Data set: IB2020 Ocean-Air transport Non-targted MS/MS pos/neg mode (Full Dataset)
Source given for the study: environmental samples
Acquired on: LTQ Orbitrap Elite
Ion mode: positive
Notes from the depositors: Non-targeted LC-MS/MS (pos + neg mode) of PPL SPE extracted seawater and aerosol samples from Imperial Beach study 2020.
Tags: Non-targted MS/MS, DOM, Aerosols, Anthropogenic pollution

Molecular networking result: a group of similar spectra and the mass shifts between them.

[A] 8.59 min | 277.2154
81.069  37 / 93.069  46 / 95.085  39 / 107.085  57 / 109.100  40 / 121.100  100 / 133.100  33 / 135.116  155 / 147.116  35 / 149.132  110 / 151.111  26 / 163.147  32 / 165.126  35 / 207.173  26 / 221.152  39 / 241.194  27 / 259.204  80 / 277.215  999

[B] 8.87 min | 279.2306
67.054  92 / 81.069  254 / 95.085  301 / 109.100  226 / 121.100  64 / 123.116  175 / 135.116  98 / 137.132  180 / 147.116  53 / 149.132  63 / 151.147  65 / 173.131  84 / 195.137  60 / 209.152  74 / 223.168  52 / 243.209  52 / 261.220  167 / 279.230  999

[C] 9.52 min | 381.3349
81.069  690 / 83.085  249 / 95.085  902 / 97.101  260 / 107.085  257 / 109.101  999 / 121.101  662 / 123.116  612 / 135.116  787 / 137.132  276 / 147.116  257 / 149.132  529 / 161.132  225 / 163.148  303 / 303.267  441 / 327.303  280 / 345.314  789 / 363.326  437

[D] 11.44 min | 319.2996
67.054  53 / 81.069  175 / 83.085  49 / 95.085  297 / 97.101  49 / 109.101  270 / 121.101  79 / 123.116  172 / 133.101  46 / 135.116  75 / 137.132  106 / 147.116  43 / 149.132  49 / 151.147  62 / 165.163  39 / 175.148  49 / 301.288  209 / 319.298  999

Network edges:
B = A +H2 (2.015)
C = B +C6H14O (102.104)
C = D +C2H6O2 (62.035)

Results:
B: C18H30O2, seen as [M+H]+: FA 18:3. Belongs to fatty acid.
A: The ion is C18H29O2+.
C: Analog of FA 18:2;O; mass difference +84.0939, +C6H12. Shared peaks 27, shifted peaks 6. So [M+H]+ of C24H44O3. The link is tentative.
D: The ion is C22H39O+. Class: Fatty Acyls.
